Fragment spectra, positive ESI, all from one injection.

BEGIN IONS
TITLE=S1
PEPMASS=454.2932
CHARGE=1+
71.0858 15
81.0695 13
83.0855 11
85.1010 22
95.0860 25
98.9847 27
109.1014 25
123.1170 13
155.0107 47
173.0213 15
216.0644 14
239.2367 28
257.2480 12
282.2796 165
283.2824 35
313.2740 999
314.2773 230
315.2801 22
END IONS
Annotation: Lipid: LPE 16:0 (C21H44NO7P, [M+H]+). Elutes at 7.0 min.
Assigned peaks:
- 155.0107: C3H8O5P+
- 282.2796: C18H36NO+
- 313.2740: C19H37O3+

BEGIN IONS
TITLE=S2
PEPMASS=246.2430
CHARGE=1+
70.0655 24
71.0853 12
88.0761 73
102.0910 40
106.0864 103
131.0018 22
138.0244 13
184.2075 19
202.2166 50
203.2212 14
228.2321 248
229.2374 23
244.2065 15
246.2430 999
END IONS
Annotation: Composition C14H32NO2+; not identified further. Elutes at 5.1 min.
Assigned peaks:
- 71.0853: C5H11+
- 202.2166: C12H28NO+ (loss of C2H4O)
- 228.2321: C14H30NO+ (loss of H2O)
- 246.2430: C14H32NO2+ precursor

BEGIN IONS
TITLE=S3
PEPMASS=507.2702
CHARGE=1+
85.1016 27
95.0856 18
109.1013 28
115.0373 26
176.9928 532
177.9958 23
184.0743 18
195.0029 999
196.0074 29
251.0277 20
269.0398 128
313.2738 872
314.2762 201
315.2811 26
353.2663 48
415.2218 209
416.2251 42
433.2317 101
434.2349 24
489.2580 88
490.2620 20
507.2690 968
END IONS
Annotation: [M+Na]+ of LPG 16:0, C22H45O9P. Elutes at 7.1 min.
Assigned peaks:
- 176.9928: C3H7NaO5P+
- 195.0029: C3H9NaO6P+
- 269.0398: C6H15NaO8P+
- 313.2738: C19H37O3+
- 353.2663: C19H38NaO4+
- 415.2218: C19H37NaO6P+ (loss of C3H8O3)
- 433.2317: C19H39NaO7P+ (loss of C3H6O2)
- 489.2580: C22H43NaO8P+ (loss of H2O)
- 507.2690: C22H45NaO9P+ precursor

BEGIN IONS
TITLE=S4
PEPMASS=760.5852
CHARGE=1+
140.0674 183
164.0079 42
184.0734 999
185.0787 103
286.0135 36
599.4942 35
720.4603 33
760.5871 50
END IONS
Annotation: phosphatidylcholine; PC 34:1; C42H82NO8P; [M+H]+. Elutes at 6.0 min.
Assigned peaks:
- 184.0734: C5H15NO4P+
- 760.5871: C42H83NO8P+ precursor

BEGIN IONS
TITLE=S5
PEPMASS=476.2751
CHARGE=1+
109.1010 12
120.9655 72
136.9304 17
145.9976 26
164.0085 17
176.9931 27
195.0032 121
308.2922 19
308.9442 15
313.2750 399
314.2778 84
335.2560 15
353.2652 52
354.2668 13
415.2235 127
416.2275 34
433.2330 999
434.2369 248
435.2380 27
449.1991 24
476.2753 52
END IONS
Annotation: C21H44NO7P, seen as [M+Na]+: LPE 16:0. (lysophosphatidylethanolamine). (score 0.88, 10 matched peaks). Elutes at 7.0 min.
Assigned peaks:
- 145.9976: C2H6NNaO3P+
- 164.0085: C2H8NNaO4P+
- 176.9931: C3H7NaO5P+
- 195.0032: C3H9NaO6P+
- 335.2560: C19H36NaO3+
- 353.2652: C19H38NaO4+
- 415.2235: C19H37NaO6P+ (loss of C2H7NO)
- 433.2330: C19H39NaO7P+ (loss of C2H5N)
- 476.2753: C21H44NNaO7P+ precursor

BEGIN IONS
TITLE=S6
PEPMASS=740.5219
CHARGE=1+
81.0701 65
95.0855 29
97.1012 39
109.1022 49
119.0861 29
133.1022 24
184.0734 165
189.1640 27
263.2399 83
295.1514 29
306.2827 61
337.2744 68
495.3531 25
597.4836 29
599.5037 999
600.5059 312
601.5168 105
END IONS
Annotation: Composition C41H75NO8P+; not identified further. Likely class: Glycerophospholipids. Elutes at 7.3 min.
Assigned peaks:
- 81.0701: C6H9+
- 109.1022: C8H13+
- 184.0734: C5H15NO4P+
- 337.2744: C21H37O3+
- 599.5037: C39H67O4+

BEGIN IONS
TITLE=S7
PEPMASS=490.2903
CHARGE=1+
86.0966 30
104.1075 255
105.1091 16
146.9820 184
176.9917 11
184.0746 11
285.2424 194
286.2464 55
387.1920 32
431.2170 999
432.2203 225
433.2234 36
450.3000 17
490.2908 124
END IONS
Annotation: [M+Na]+ of C22H46NO7P. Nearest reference: LPC 14:0; the fit is partial. Compound class: lysophosphatidylcholine. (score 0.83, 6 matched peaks). Elutes at 6.4 min.
Assigned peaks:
- 86.0966: C5H12N+
- 104.1075: C5H14NO+
- 146.9820: C2H5NaO4P+
- 285.2424: C17H33O3+
- 387.1920: C17H33NaO6P+
- 431.2170: C19H37NaO7P+ (loss of C3H9N)
- 490.2908: C22H46NNaO7P+ precursor

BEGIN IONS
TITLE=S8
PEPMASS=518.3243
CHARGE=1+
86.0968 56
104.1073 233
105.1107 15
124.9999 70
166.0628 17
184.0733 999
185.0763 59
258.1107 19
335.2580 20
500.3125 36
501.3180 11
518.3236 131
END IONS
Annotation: [M+H]+ of LPC 18:3, C26H48NO7P (rule-based lipid annotation). Elutes at 6.5 min.
Assigned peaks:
- 86.0968: C5H12N+
- 104.1073: C5H14NO+
- 124.9999: C2H6O4P+
- 184.0733: C5H15NO4P+
- 518.3236: C26H49NO7P+ precursor

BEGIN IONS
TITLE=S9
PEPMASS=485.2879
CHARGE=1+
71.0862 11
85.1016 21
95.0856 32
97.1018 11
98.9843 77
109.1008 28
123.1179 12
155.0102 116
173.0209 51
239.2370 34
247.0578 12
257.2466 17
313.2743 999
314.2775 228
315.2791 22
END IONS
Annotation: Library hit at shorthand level: LPG 16:0 | C22H45O9P | [M+H]+. (lysophosphatidylglycerol). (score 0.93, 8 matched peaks). Elutes at 7.1 min.
Assigned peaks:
- 109.1008: C8H13+
- 155.0102: C3H8O5P+
- 173.0209: C3H10O6P+
- 239.2370: C16H31O+
- 247.0578: C6H16O8P+
- 313.2743: C19H37O3+

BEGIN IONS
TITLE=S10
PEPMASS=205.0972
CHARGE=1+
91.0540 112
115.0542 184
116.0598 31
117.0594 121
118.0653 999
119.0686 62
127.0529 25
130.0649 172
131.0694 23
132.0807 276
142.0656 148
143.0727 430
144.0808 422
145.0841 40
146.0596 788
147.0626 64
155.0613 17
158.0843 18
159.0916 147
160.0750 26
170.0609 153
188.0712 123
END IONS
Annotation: [M+H]+ of Tryptophan (C11H12N2O2); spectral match. NC(Cc1c[nH]c2ccccc12)C(=O)O. Compound class: Organoheterocyclic compounds > Indoles and derivatives. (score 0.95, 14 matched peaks). Elutes at 1.2 min.
Assigned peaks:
- 91.0540: C7H7+
- 115.0542: C9H7+ (loss of C2H6N2O2)
- 118.0653: C8H8N+ (piece *c1c[nH]c2ccccc12)
- 130.0649: C9H8N+ indolylmethyl (quinolinium)
- 132.0807: C9H10N+ (piece *Cc1c[nH]c2ccccc12)
- 142.0656: C10H8N+ (loss of CH5NO2)
- 143.0727: C10H9N+•
- 144.0808: C10H10N+ (loss of CH3NO2)
- 146.0596: C9H8NO+ (loss of C2H5NO)
- 159.0916: C10H11N2+ tryptophan immonium
- 170.0609: C11H8NO+ (loss of H2O + NH3)
- 188.0712: C11H10NO2+ (loss of NH3)

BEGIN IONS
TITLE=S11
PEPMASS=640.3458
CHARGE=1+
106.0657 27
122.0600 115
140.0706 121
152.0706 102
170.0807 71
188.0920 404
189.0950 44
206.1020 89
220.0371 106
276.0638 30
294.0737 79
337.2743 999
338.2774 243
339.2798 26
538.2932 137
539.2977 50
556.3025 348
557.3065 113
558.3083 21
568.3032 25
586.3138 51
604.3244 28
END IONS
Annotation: Likely formula C29H54NO12P ([M+H]+, ion C29H55NO12P+). Likely class: Glycerophospholipids. Elutes at 6.7 min.
Chance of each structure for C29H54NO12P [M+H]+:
- 0.44 CCCCCC=CCC=CCCCCCCCC(=O)OCC(O)COP(=O)(O)OCCNCC1(O)OCC(O)C(O)C1O
- 0.27 CCCCCC=CCC=CCCCCCCCC(=O)OC(CO)COP(=O)(O)OCCNCC1(O)OCC(O)C(O)C1O
- 0.06 Hexosyl LPE 18:2, CCCCCC=CCC=CCCCCCCCC(=O)OC(CO)COP(=O)(O)OCCNC1OC(CO)C(O)C(O)C1O
- 0.23 something else
Assigned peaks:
- 122.0600: C7H8NO+
- 140.0706: C7H10NO2+
- 152.0706: C8H10NO2+
- 170.0807: C8H12NO3+
- 188.0920: C8H14NO4+
- 206.1020: C8H16NO5+
- 220.0371: C7H11NO5P+
- 294.0737: C10H17NO7P+
- 337.2743: C21H37O3+
- 538.2932: C28H45NO7P+
- 556.3025: C28H47NO8P+ (loss of CH8O4)
- 586.3138: C29H49NO9P+ (loss of 3 H2O)

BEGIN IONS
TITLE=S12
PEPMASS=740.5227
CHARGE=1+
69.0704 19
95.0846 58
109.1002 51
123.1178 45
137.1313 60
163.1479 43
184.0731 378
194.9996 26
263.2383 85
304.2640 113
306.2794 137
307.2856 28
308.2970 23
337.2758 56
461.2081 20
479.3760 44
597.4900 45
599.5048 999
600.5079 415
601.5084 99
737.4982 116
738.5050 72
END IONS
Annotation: Composition C41H75NO8P+; not identified further. Likely class: Glycerophospholipids. Elutes at 7.8 min.
Assigned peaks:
- 95.0846: C7H11+
- 123.1178: C9H15+
- 163.1479: C12H19+
- 184.0731: C5H15NO4P+
- 304.2640: C20H34NO+
- 306.2794: C20H36NO+
- 597.4900: C39H65O4+
- 599.5048: C39H67O4+

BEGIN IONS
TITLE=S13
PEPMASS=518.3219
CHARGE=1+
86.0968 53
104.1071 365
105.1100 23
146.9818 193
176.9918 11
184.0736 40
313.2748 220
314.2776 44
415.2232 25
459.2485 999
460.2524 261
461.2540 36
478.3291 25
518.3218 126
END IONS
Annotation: C24H50NO7P, [M+Na]+: LPC 16:0 or an isomer (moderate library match). The spectrum gives chain length, not branching or attachment site. Compound class: lysophosphatidylcholine. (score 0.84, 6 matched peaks). Elutes at 7.1 min.
Assigned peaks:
- 86.0968: C5H12N+
- 104.1071: C5H14NO+
- 146.9818: C2H5NaO4P+
- 176.9918: C3H7NaO5P+
- 313.2748: C19H37O3+
- 415.2232: C19H37NaO6P+
- 459.2485: C21H41NaO7P+ (loss of C3H9N)
- 518.3218: C24H50NNaO7P+ precursor

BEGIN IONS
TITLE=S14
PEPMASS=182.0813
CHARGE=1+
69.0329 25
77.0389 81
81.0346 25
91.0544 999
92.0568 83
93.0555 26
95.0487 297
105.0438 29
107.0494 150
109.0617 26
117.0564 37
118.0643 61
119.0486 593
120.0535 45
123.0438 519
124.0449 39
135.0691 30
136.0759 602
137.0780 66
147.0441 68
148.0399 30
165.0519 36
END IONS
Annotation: Tyrosine, C9H11NO3, [M+H]+, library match (level 2). SMILES NC(Cc1ccc(O)cc1)C(=O)O. (Organic acids and derivatives / Carboxylic acids and derivatives). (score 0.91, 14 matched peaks). Elutes at 0.4 min.
Assigned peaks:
- 77.0389: C6H5+ phenyl
- 91.0544: C7H7+ benzyl/tropylium
- 95.0487: C6H7O+ (piece *c1ccc(O)cc1)
- 107.0494: C7H7O+ hydroxybenzyl
- 118.0643: C8H8N+ (loss of CH2O2 + H2O)
- 119.0486: C8H7O+ (loss of CH5NO2)
- 123.0438: C7H7O2+ (loss of C2H5NO)
- 136.0759: C8H10NO+ tyrosine immonium
- 147.0441: C9H7O2+ (loss of H2O + NH3)

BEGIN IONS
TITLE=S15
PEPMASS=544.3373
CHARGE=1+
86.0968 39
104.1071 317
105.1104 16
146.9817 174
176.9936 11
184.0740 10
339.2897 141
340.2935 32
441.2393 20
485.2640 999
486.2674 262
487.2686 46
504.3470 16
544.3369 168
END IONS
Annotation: Tentative: LPC 18:1 (C26H52NO7P, [M+Na]+). Belongs to lysophosphatidylcholine. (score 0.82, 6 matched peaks). Elutes at 7.2 min.
Assigned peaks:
- 86.0968: C5H12N+
- 104.1071: C5H14NO+
- 146.9817: C2H5NaO4P+
- 339.2897: C21H39O3+
- 441.2393: C21H39NaO6P+
- 485.2640: C23H43NaO7P+ (loss of C3H9N)
- 544.3369: C26H52NNaO7P+ precursor

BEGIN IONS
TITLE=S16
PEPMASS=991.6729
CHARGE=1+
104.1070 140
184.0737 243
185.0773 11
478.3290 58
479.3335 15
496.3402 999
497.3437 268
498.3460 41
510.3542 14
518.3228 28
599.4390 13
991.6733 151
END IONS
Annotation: Composition C48H101N2O14P2+; not identified further. Likely class: Glycerophospholipids. Elutes at 7.1 min.
Assigned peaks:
- 104.1070: C5H14NO+
- 184.0737: C5H15NO4P+
- 478.3290: C24H49NO6P+
- 496.3402: C24H51NO7P+
- 991.6733: C48H101N2O14P2+ precursor

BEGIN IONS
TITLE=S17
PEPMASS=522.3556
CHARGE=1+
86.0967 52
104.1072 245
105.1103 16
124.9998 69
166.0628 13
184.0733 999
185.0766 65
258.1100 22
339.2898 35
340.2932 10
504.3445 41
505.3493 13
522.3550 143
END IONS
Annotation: LPC 18:1, C26H52NO7P, [M+H]+; lysophosphatidylcholine by its class-specific fragments. Elutes at 7.2 min.
Assigned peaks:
- 86.0967: C5H12N+
- 104.1072: C5H14NO+
- 124.9998: C2H6O4P+
- 184.0733: C5H15NO4P+
- 504.3445: C26H51NO6P+ (loss of H2O)
- 522.3550: C26H53NO7P+ precursor

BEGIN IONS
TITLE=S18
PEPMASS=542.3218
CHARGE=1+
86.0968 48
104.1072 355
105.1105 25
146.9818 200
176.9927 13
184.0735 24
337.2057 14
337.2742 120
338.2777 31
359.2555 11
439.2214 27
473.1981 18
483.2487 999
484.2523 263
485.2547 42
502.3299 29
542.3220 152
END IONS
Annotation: Likely formula C26H50NO7P ([M+Na]+, ion C26H50NNaO7P+). Likely class: Glycerophospholipids. Elutes at 6.8 min.
Assigned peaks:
- 86.0968: C5H12N+
- 104.1072: C5H14NO+
- 146.9818: C2H5NaO4P+
- 337.2742: C21H37O3+
- 483.2487: C23H41NaO7P+ (loss of C3H9N)
- 542.3220: C26H50NNaO7P+ precursor

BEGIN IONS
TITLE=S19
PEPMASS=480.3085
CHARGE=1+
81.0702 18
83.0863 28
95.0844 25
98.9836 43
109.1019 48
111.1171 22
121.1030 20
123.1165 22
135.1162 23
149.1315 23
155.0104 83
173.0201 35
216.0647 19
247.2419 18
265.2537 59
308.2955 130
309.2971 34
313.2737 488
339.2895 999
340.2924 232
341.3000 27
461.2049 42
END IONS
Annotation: LPE 18:1, C23H46NO7P, [M+H]+; lysophosphatidylethanolamine by its class-specific fragments. Elutes at 7.2 min.
Assigned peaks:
- 98.9836: H4O4P+
- 109.1019: C8H13+
- 155.0104: C3H8O5P+
- 265.2537: C18H33O+
- 308.2955: C20H38NO+
- 313.2737: C19H37O3+
- 339.2895: C21H39O3+

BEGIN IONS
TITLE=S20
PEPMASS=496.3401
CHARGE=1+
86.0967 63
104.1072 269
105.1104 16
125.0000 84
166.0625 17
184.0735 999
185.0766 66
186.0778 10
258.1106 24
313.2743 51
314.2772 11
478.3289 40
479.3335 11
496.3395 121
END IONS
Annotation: Lipid: LPC 16:0 (C24H50NO7P, [M+H]+). Elutes at 7.1 min.
Assigned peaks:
- 86.0967: C5H12N+
- 104.1072: C5H14NO+
- 125.0000: C2H6O4P+
- 184.0735: C5H15NO4P+
- 313.2743: C19H37O3+
- 478.3289: C24H49NO6P+ (loss of H2O)
- 496.3395: C24H51NO7P+ precursor

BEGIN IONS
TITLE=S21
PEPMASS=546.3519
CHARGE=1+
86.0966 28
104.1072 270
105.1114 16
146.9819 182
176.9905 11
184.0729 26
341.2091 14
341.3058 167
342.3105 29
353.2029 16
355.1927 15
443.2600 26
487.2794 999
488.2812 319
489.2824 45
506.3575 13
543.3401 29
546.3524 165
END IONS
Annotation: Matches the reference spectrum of LPC 18:0: C26H54NO7P, ion [M+Na]+. The spectrum gives chain length, not branching or attachment site. Class: lysophosphatidylcholine. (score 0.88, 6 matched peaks). Elutes at 7.7 min.
Assigned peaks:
- 86.0966: C5H12N+
- 104.1072: C5H14NO+
- 146.9819: C2H5NaO4P+
- 341.3058: C21H41O3+
- 487.2794: C23H45NaO7P+ (loss of C3H9N)
- 546.3524: C26H54NNaO7P+ precursor

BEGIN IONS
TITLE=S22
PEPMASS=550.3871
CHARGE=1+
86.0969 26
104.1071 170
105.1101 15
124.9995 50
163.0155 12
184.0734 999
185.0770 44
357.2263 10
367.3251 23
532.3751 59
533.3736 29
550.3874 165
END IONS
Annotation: Lipid: LPC 20:1 (C28H56NO7P, [M+H]+). Elutes at 7.8 min.
Assigned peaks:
- 104.1071: C5H14NO+
- 124.9995: C2H6O4P+
- 184.0734: C5H15NO4P+
- 532.3751: C28H55NO6P+ (loss of H2O)
- 550.3874: C28H57NO7P+ precursor

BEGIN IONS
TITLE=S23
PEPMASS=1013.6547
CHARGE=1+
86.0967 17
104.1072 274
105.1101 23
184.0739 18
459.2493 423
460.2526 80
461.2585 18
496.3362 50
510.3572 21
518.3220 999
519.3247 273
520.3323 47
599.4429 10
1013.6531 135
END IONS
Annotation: Composition C48H100N2NaO14P2+; not identified further. Likely class: Glycerophospholipids. Elutes at 7.1 min.
Assigned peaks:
- 104.1072: C5H14NO+
- 518.3220: C24H50NNaO7P+
- 1013.6531: C48H100N2NaO14P2+ precursor

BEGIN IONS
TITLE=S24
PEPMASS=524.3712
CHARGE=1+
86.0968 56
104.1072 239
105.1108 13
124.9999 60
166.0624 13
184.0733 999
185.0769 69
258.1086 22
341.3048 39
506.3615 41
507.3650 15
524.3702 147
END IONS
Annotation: Level 3: LPC 18:0 | C26H54NO7P | [M+H]+. Elutes at 7.7 min.
Assigned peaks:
- 86.0968: C5H12N+
- 104.1072: C5H14NO+
- 124.9999: C2H6O4P+
- 184.0733: C5H15NO4P+
- 506.3615: C26H53NO6P+ (loss of H2O)
- 524.3702: C26H55NO7P+ precursor

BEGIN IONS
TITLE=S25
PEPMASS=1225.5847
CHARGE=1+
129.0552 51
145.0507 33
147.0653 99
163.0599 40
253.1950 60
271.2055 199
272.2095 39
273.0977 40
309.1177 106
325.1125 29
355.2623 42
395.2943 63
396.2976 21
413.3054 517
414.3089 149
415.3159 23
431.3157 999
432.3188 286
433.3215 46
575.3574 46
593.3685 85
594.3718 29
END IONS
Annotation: Level 2: C57H92O28 | [M+H]+ | C1(C)(COC2OC(CO)C(O)C(O)C2O)CCC2(OC3CC4C5CC=C6CC(OC7OC(CO)C(OC8OC(C)C(O)C(O)C8O)C(O)C7OC7OC(CO)C(O)C(OC8OC(CO)C(O)C(O)C8O)C7O)CCC6(C)C5CCC4(C)C3C2C)O1 A positional isomer or stereoisomer could give the same spectrum. Compound class: Lipids and lipid-like molecules > Steroids and steroid derivatives. Elutes at 4.9 min.
Assigned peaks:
- 129.0552: C6H9O3+
- 147.0653: C6H11O4+
- 163.0599: C6H11O5+
- 253.1950: C19H25+
- 271.2055: C19H27O+
- 273.0977: C12H17O7+
- 309.1177: C12H21O9+
- 325.1125: C12H21O10+
- 355.2623: C24H35O2+
- 395.2943: C27H39O2+
- 413.3054: C27H41O3+
- 431.3157: C27H43O4+

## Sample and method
Source given for the study: food metagenome
Acquired on: maXis
Preparation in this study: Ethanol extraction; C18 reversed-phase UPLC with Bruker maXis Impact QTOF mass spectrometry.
Study design: Untargeted metabolomics of food samples from a human diet study, extracted with ethanol and analysed by LC-MS on a QTOF instrument.
Extract: ethanol
Method: C18 RP-UPLC, Bruker maXis Impact QTOF
Material: food
Study: ONR - Human Diet - QTOF
